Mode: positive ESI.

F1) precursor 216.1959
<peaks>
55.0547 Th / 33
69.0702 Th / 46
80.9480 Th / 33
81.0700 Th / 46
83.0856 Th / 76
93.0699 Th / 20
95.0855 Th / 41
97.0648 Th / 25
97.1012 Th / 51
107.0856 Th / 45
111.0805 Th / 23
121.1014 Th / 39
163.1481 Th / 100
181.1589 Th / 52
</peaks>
Ion formula C12H26NO2+; adduct and structure open. Class: Fatty Acyls. Observed at 3.5 min.
Peak formulas, by exact mass: 181.1589: C12H21O+; 163.1481: C12H19+; 121.1014: C9H13+; 111.0805: C7H11O+; 107.0856: C8H11+; 97.1012: C7H13+; 97.0648: C6H9O+; 95.0855: C7H11+; 93.0699: C7H9+; 83.0856: C6H11+; 81.0700: C6H9+; 69.0702: C5H9+; 55.0547: C4H7+

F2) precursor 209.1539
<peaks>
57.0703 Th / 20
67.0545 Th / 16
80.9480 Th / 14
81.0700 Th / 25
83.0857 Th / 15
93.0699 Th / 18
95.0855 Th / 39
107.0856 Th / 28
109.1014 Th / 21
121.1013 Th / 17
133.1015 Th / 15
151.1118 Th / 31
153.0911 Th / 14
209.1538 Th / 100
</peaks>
Ion formula C13H21O2+; adduct and structure open. Observed at 3.5 min.
Peak formulas, by exact mass: 209.1538: precursor; 153.0911: C9H13O2+; 151.1118: C10H15O+; 133.1015: C10H13+; 121.1013: C9H13+; 109.1014: C8H13+; 107.0856: C8H11+; 95.0855: C7H11+; 93.0699: C7H9+; 83.0857: C6H11+; 81.0700: C6H9+; 67.0545: C5H7+; 57.0703: C4H9+

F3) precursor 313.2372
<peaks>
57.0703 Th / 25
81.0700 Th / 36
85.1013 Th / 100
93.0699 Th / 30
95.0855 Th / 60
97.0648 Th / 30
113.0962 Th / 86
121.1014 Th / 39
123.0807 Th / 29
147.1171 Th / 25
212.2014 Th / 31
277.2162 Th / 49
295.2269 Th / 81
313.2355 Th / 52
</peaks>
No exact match. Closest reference: FA 18:1;O2 ([M+H-H2O]+ 297.2424), shifted by +15.9949 (+O). Ion formula C18H33O4+. Treat the relationship as a lead only. Observed at 3.6 min.
Peak formulas, by exact mass: 313.2355: precursor; 295.2269: C18H31O3+; 277.2162: C18H29O2+; 147.1171: C11H15+; 123.0807: C8H11O+; 121.1014: C9H13+; 113.0962: C7H13O+; 97.0648: C6H9O+; 95.0855: C7H11+; 93.0699: C7H9+; 85.1013: C6H13+; 81.0700: C6H9+; 57.0703: C4H9+

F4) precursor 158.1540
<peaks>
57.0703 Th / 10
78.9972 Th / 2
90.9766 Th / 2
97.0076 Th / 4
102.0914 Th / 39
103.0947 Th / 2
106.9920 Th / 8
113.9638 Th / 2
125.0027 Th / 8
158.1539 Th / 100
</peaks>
Ion formula C9H20NO+; adduct and structure open. Observed at 3.7 min.
Peak formulas, by exact mass: 158.1539: precursor; 102.0914: C5H12NO+; 57.0703: C4H9+

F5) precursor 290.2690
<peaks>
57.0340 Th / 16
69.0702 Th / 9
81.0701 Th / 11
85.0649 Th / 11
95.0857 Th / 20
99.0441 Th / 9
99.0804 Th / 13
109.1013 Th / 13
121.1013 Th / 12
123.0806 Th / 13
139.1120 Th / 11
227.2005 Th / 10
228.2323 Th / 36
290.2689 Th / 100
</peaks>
Best ion formula, uncertain: C16H36NO3+. Observed at 3.7 min.
Peak formulas, by exact mass: 290.2689: precursor; 228.2323: C14H30NO+; 227.2005: C14H27O2+; 139.1120: C9H15O+; 123.0806: C8H11O+; 121.1013: C9H13+; 109.1013: C8H13+; 99.0804: C6H11O+; 99.0441: C5H7O2+; 95.0857: C7H11+; 85.0649: C5H9O+; 81.0701: C6H9+; 69.0702: C5H9+; 57.0340: C3H5O+

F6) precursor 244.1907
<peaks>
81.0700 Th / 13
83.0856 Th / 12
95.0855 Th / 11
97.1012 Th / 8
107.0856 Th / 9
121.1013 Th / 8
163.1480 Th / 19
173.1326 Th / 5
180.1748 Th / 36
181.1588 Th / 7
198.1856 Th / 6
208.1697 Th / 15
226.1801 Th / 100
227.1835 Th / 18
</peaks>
Ion C13H26NO3+, likely [M+H]+ of C13H25NO3; structure open. Observed at 3.7 min.
Possible structures for C13H25NO3 [M+H]+ (probability): 13-amino-13-oxotridecanoic acid, NC(=O)CCCCCCCCCCCC(=O)O (in silico) (21%); not listed (79%)
Peak formulas, by exact mass: 226.1801: C13H24NO2+; 208.1697: C13H22NO+; 198.1856: C12H24NO+; 181.1588: C12H21O+; 180.1748: C12H22N+; 173.1326: C13H17+; 163.1480: C12H19+; 121.1013: C9H13+; 107.0856: C8H11+; 97.1012: C7H13+; 95.0855: C7H11+; 83.0856: C6H11+; 81.0700: C6H9+

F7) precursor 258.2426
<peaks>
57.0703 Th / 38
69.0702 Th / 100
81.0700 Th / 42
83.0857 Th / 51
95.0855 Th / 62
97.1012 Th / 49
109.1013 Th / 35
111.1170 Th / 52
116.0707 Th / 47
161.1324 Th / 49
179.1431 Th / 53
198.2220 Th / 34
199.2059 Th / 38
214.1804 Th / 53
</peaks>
Ion formula C15H32NO2+; adduct and structure open. Observed at 3.8 min.
Peak formulas, by exact mass: 214.1804: C12H24NO2+; 199.2059: C13H27O+; 198.2220: C13H28N+; 111.1170: C8H15+; 109.1013: C8H13+; 97.1012: C7H13+; 95.0855: C7H11+; 83.0857: C6H11+; 81.0700: C6H9+; 69.0702: C5H9+; 57.0703: C4H9+

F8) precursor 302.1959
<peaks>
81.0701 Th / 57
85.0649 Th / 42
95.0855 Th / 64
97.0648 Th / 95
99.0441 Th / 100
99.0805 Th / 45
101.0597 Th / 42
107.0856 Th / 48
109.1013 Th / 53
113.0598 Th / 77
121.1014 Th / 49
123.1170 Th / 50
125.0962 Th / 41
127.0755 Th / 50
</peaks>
Ion C15H28NO5+, likely [M+NH4]+ of C15H24O5; structure open. Observed at 3.8 min.
Peak formulas, by exact mass: 127.0755: C7H11O2+; 125.0962: C8H13O+; 123.1170: C9H15+; 121.1014: C9H13+; 113.0598: C6H9O2+; 109.1013: C8H13+; 107.0856: C8H11+; 101.0597: C5H9O2+; 99.0805: C6H11O+; 99.0441: C5H7O2+; 97.0648: C6H9O+; 95.0855: C7H11+; 85.0649: C5H9O+; 81.0701: C6H9+

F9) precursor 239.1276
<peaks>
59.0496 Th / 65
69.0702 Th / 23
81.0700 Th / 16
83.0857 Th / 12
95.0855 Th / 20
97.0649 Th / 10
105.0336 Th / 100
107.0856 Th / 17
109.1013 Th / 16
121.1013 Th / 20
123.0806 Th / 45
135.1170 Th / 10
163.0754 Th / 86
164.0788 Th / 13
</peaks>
Ion C13H19O4+, likely [M+H]+ of C13H18O4; structure open. Observed at 3.8 min.
Peak formulas, by exact mass: 163.0754: C10H11O2+; 135.1170: C10H15+; 123.0806: C8H11O+; 121.1013: C9H13+; 109.1013: C8H13+; 107.0856: C8H11+; 105.0336: C7H5O+; 97.0649: C6H9O+; 95.0855: C7H11+; 83.0857: C6H11+; 81.0700: C6H9+; 69.0702: C5H9+; 59.0496: C3H7O+

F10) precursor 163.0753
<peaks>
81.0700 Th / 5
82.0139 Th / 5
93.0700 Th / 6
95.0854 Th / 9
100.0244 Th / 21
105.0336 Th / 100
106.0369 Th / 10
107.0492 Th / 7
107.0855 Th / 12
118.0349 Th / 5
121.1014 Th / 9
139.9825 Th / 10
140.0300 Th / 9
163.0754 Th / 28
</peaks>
Ion C10H11O2+, likely [M+H]+ of C10H10O2; structure open. Observed at 3.8 min.
Possible structures for C10H10O2 [M+H]+ (probability): Allyl benzoate, C=CCOC(=O)c1ccccc1 (18%); Benzoylacetone, CC(=O)CC(=O)c1ccccc1 (18%); cyclopropyl benzoate, O=C(OC1CC1)c1ccccc1 (12%); not listed (52%)
Peak formulas, by exact mass: 163.0754: precursor; 107.0855: C8H11+; 107.0492: C7H7O+; 105.0336: C7H5O+; 93.0700: C7H9+; 81.0700: C6H9+

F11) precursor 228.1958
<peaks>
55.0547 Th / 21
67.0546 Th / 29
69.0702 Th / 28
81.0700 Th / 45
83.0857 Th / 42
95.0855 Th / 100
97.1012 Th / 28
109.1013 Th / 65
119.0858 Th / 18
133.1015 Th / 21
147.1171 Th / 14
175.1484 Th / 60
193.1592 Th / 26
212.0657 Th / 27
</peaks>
Ion formula C13H26NO2+; adduct and structure open. Class: Fatty Acyls. Observed at 3.9 min.
Peak formulas, by exact mass: 193.1592: C13H21O+; 175.1484: C13H19+; 147.1171: C11H15+; 133.1015: C10H13+; 119.0858: C9H11+; 109.1013: C8H13+; 97.1012: C7H13+; 95.0855: C7H11+; 83.0857: C6H11+; 81.0700: C6H9+; 69.0702: C5H9+; 67.0546: C5H7+; 55.0547: C4H7+

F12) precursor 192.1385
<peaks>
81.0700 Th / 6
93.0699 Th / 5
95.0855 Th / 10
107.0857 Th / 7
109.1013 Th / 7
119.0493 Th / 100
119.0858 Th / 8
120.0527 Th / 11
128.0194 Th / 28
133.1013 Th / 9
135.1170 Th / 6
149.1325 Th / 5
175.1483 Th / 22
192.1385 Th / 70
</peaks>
Ion formula C12H18NO+; adduct and structure open. Class: Benzene and substituted derivatives. Observed at 4.0 min.
Peak formulas, by exact mass: 192.1385: precursor; 149.1325: C11H17+; 135.1170: C10H15+; 133.1013: C10H13+; 119.0858: C9H11+; 119.0493: C8H7O+; 109.1013: C8H13+; 107.0857: C8H11+; 95.0855: C7H11+; 93.0699: C7H9+; 81.0700: C6H9+

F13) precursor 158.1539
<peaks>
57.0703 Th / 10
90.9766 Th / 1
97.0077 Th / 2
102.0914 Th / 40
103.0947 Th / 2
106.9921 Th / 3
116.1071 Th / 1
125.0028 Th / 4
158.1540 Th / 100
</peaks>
Ion C9H20NO+, likely [M+H]+ of C9H19NO; structure open. Observed at 4.0 min.
Peak formulas, by exact mass: 158.1540: precursor; 102.0914: C5H12NO+; 57.0703: C4H9+

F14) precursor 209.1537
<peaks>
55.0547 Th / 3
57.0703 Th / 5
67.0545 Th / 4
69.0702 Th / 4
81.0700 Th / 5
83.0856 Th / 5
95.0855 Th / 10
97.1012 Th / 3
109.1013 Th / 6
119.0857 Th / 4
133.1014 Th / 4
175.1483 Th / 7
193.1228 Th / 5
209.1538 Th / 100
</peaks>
Ion C13H21O2+, likely [M+H]+ of C13H20O2; structure open. Observed at 4.2 min.
Peak formulas, by exact mass: 209.1538: precursor; 193.1228: C12H17O2+; 133.1014: C10H13+; 119.0857: C9H11+; 109.1013: C8H13+; 97.1012: C7H13+; 95.0855: C7H11+; 83.0856: C6H11+; 81.0700: C6H9+; 69.0702: C5H9+; 67.0545: C5H7+; 57.0703: C4H9+; 55.0547: C4H7+

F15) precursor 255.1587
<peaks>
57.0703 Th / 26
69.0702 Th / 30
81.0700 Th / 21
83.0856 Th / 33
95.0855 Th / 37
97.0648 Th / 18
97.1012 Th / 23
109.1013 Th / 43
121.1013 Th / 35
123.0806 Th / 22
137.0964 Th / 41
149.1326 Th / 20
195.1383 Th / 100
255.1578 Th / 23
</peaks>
Ion C14H23O4+, likely [M+H]+ of C14H22O4; structure open. Observed at 4.2 min.
Peak formulas, by exact mass: 255.1578: precursor; 195.1383: C12H19O2+; 149.1326: C11H17+; 137.0964: C9H13O+; 123.0806: C8H11O+; 121.1013: C9H13+; 109.1013: C8H13+; 97.1012: C7H13+; 97.0648: C6H9O+; 95.0855: C7H11+; 83.0856: C6H11+; 81.0700: C6H9+; 69.0702: C5H9+; 57.0703: C4H9+

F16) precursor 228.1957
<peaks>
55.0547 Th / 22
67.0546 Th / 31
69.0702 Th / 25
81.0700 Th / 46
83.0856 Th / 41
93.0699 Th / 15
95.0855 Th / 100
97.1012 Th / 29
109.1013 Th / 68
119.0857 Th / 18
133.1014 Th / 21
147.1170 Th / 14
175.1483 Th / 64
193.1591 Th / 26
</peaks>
Ion formula C13H26NO2+; adduct and structure open. Observed at 4.3 min.
Peak formulas, by exact mass: 193.1591: C13H21O+; 175.1483: C13H19+; 147.1170: C11H15+; 133.1014: C10H13+; 119.0857: C9H11+; 109.1013: C8H13+; 97.1012: C7H13+; 95.0855: C7H11+; 93.0699: C7H9+; 83.0856: C6H11+; 81.0700: C6H9+; 69.0702: C5H9+; 67.0546: C5H7+; 55.0547: C4H7+

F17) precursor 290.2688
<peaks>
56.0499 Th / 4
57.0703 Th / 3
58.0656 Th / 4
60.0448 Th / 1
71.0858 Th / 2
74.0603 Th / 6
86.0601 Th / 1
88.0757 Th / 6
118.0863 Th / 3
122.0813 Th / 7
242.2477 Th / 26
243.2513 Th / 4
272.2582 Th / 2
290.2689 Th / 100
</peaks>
Ion formula C16H36NO3+; adduct and structure open. Class: Organonitrogen compounds. Observed at 4.3 min.
Peak formulas, by exact mass: 290.2689: precursor; 272.2582: C16H34NO2+; 242.2477: C15H32NO+; 122.0813: C4H12NO3+; 118.0863: C5H12NO2+; 88.0757: C4H10NO+; 86.0601: C4H8NO+; 74.0603: C3H8NO+; 71.0858: C5H11+; 58.0656: C3H8N+; 57.0703: C4H9+; 56.0499: C3H6N+

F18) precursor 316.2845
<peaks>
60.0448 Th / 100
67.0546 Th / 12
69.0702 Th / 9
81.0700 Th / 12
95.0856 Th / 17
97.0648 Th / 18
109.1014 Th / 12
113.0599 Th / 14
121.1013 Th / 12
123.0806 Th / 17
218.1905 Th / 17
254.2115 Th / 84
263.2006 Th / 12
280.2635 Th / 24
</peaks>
Ion C18H38NO3+, likely [M+H]+ of C18H37NO3; structure open. Observed at 4.3 min.
Peak formulas, by exact mass: 280.2635: C18H34NO+; 254.2115: C15H28NO2+; 218.1905: C15H24N+; 123.0806: C8H11O+; 121.1013: C9H13+; 113.0599: C6H9O2+; 109.1014: C8H13+; 97.0648: C6H9O+; 95.0856: C7H11+; 81.0700: C6H9+; 69.0702: C5H9+; 67.0546: C5H7+; 60.0448: C2H6NO+

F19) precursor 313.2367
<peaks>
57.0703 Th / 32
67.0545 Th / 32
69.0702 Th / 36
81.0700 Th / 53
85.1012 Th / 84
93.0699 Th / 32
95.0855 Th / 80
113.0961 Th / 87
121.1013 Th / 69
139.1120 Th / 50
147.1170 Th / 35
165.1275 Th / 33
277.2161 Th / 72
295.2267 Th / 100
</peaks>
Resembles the [M+H-H2O]+ spectrum of FA 18:1;O2 (m/z 297.2424); the precursor differs by +O. Ion formula C18H33O4+. Most simply an extra oxygen (hydroxylated or oxidized form), position undetermined. The formula is firmer than the structure. Observed at 4.4 min.
Peak formulas, by exact mass: 295.2267: C18H31O3+; 277.2161: C18H29O2+; 165.1275: C11H17O+; 147.1170: C11H15+; 139.1120: C9H15O+; 121.1013: C9H13+; 113.0961: C7H13O+; 95.0855: C7H11+; 93.0699: C7H9+; 85.1012: C6H13+; 81.0700: C6H9+; 69.0702: C5H9+; 67.0545: C5H7+; 57.0703: C4H9+

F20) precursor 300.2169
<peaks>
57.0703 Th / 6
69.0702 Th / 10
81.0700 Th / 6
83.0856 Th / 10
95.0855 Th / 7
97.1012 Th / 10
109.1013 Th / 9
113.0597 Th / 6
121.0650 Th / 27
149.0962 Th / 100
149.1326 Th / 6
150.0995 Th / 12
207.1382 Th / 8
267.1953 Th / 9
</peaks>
Ion formula C16H30NO4+; adduct and structure open. Observed at 4.6 min.
Peak formulas, by exact mass: 207.1382: C13H19O2+; 149.1326: C11H17+; 149.0962: C10H13O+; 121.0650: C8H9O+; 113.0597: C6H9O2+; 109.1013: C8H13+; 97.1012: C7H13+; 95.0855: C7H11+; 83.0856: C6H11+; 81.0700: C6H9+; 69.0702: C5H9+; 57.0703: C4H9+

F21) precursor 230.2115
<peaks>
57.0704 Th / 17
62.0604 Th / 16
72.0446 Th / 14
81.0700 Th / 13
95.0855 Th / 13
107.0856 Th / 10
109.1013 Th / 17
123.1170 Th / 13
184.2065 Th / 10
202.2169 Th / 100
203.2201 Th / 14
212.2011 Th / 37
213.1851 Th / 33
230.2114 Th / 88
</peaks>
Ion C13H28NO2+, likely [M+H]+ of C13H27NO2; structure open. Observed at 4.7 min.
Possible structures for C13H27NO2 [M+H]+ (probability): N-(2-hydroxyethyl)undecanamide, CCCCCCCCCCC(=O)NCCO (21%); not listed (79%)
Peak formulas, by exact mass: 230.2114: precursor; 213.1851: C13H25O2+; 212.2011: C13H26NO+; 202.2169: C12H28NO+; 184.2065: C12H26N+; 123.1170: C9H15+; 109.1013: C8H13+; 107.0856: C8H11+; 95.0855: C7H11+; 81.0700: C6H9+; 72.0446: C3H6NO+; 62.0604: C2H8NO+; 57.0704: C4H9+

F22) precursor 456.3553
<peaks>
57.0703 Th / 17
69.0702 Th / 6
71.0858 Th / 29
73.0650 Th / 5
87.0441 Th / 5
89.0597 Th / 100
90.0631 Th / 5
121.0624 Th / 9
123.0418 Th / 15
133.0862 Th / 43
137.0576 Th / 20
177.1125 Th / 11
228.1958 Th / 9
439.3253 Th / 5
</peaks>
Ion C22H50NO8+, likely [M+NH4]+ of C22H46O8; structure open. Observed at 4.8 min.
Possible structures for C22H46O8 [M+NH4]+ (probability): CCCCCCCCOCCOCCOCCOCCOCCOCCOCCO (47%); CCCCC(CC)COCCOCCOCCOCCOCCOCCOCCO (9%); not listed (44%)
Peak formulas, by exact mass: 228.1958: C13H26NO2+; 177.1125: C8H17O4+; 133.0862: C6H13O3+; 89.0597: C4H9O2+; 87.0441: C4H7O2+; 73.0650: C4H9O+; 71.0858: C5H11+; 69.0702: C5H9+; 57.0703: C4H9+

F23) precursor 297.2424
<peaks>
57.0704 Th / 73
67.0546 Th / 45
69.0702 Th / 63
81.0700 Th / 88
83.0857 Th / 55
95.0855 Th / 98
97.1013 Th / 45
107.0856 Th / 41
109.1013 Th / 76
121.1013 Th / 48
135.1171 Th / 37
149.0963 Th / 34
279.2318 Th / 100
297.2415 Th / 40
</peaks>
Ion formula C18H33O3+; adduct and structure open. Observed at 4.8 min.
Peak formulas, by exact mass: 297.2415: precursor; 279.2318: C18H31O2+; 149.0963: C10H13O+; 135.1171: C10H15+; 121.1013: C9H13+; 109.1013: C8H13+; 107.0856: C8H11+; 97.1013: C7H13+; 95.0855: C7H11+; 83.0857: C6H11+; 81.0700: C6H9+; 69.0702: C5H9+; 67.0546: C5H7+; 57.0704: C4H9+

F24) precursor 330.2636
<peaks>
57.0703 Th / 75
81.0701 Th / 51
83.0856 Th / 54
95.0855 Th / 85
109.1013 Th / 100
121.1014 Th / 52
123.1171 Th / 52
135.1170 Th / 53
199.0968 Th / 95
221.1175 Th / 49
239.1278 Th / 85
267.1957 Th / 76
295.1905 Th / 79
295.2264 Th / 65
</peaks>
Ion C18H36NO4+, likely [M+NH4]+ of C18H32O4; structure open. Observed at 4.8 min.
Peak formulas, by exact mass: 295.2264: C18H31O3+; 267.1957: C16H27O3+; 135.1170: C10H15+; 123.1171: C9H15+; 121.1014: C9H13+; 109.1013: C8H13+; 95.0855: C7H11+; 83.0856: C6H11+; 81.0701: C6H9+; 57.0703: C4H9+

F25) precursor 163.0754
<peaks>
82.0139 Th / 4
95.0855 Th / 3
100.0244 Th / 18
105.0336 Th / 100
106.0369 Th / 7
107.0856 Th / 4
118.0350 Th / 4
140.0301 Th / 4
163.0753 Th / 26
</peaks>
Ion formula C10H11O2+; adduct and structure open. Observed at 4.9 min.
Peak formulas, by exact mass: 163.0753: precursor; 105.0336: C7H5O+

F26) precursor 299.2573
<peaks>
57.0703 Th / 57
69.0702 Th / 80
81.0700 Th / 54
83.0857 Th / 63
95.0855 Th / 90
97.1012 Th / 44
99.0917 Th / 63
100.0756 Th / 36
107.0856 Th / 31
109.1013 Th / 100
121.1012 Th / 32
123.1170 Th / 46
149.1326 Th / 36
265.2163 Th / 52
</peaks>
Ion formula C18H35O3+; adduct and structure open. Observed at 5.0 min.
Peak formulas, by exact mass: 265.2163: C17H29O2+; 149.1326: C11H17+; 123.1170: C9H15+; 121.1012: C9H13+; 109.1013: C8H13+; 107.0856: C8H11+; 97.1012: C7H13+; 95.0855: C7H11+; 83.0857: C6H11+; 81.0700: C6H9+; 69.0702: C5H9+; 57.0703: C4H9+

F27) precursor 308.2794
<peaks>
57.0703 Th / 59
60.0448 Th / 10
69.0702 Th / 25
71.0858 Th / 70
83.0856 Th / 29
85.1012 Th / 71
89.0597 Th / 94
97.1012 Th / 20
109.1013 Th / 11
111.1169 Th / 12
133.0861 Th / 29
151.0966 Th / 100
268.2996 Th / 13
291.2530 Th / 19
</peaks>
Ion C16H38NO4+, likely [M+NH4]+ of C16H34O4; structure open. Class: Organooxygen compounds. Observed at 5.2 min.
Possible structures for C16H34O4 [M+NH4]+ (probability): 2-[2-(2-decoxyethoxy)ethoxy]ethanol, CCCCCCCCCCOCCOCCOCCO (49%); 2-[2-[2-(8-methylnonoxy)ethoxy]ethoxy]ethanol, CC(C)CCCCCCCOCCOCCOCCO (14%); 2-[2-[2-(3-methylnonoxy)ethoxy]ethoxy]ethanol, CCCCCCC(C)CCOCCOCCOCCO (6%); 2-[2-[2-(7-methylnonoxy)ethoxy]ethoxy]ethanol, CCC(C)CCCCCCOCCOCCOCCO (4%); not listed (27%)
Peak formulas, by exact mass: 291.2530: C16H35O4+; 151.0966: C6H15O4+; 111.1169: C8H15+; 109.1013: C8H13+; 97.1012: C7H13+; 85.1012: C6H13+; 83.0856: C6H11+; 71.0858: C5H11+; 69.0702: C5H9+; 57.0703: C4H9+

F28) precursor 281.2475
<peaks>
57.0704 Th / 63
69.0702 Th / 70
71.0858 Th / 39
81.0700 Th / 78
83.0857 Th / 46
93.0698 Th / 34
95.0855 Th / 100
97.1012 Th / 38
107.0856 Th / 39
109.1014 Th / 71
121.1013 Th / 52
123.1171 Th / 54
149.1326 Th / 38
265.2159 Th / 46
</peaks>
Ion formula C18H33O2+; adduct and structure open. Observed at 5.2 min.
Peak formulas, by exact mass: 265.2159: C17H29O2+; 149.1326: C11H17+; 123.1171: C9H15+; 121.1013: C9H13+; 109.1014: C8H13+; 107.0856: C8H11+; 97.1012: C7H13+; 95.0855: C7H11+; 93.0698: C7H9+; 83.0857: C6H11+; 81.0700: C6H9+; 71.0858: C5H11+; 69.0702: C5H9+; 57.0704: C4H9+

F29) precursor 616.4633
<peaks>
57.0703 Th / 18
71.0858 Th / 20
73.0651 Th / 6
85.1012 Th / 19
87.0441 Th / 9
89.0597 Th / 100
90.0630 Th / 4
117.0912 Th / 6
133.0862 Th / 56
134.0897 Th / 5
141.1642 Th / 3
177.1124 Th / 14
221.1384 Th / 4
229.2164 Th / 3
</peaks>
Level 3: related to the [M+NH4]+ ion of Polidocanol, CCCCCCCCCCCCOCCOCCOCCOCCOCCOCCOCCOCCOCCO, with +O (+15.9949 Da). Formula C30H62O11, [M+NH4]+. Likely change: an extra oxygen (hydroxylated or oxidized form). The link is tentative. Observed at 5.3 min.
Peak formulas, by exact mass: 229.2164: C14H29O2+; 221.1384: C10H21O5+; 177.1124: C8H17O4+; 133.0862: C6H13O3+; 117.0912: C6H13O2+; 89.0597: C4H9O2+; 87.0441: C4H7O2+; 85.1012: C6H13+; 73.0651: C4H9O+; 71.0858: C5H11+; 57.0703: C4H9+

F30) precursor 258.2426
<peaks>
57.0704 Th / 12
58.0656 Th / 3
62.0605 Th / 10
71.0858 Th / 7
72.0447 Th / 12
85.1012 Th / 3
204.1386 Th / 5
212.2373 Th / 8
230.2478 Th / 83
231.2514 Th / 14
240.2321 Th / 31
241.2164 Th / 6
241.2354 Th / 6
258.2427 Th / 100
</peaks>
Ion C15H32NO2+, likely [M+H]+ of C15H31NO2; structure open. Observed at 5.4 min.
Possible structures for C15H31NO2 [M+H]+ (probability): CCCCCCCCCCCCN(C=O)CCO (in silico) (20%); not listed (80%)
Peak formulas, by exact mass: 258.2427: precursor; 241.2164: C15H29O2+; 240.2321: C15H30NO+; 230.2478: C14H32NO+; 212.2373: C14H30N+; 72.0447: C3H6NO+; 71.0858: C5H11+; 62.0605: C2H8NO+; 57.0704: C4H9+

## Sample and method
MS platform: Q Exactive
Run details: run type: blank
Title: Schizophrenia and aging study
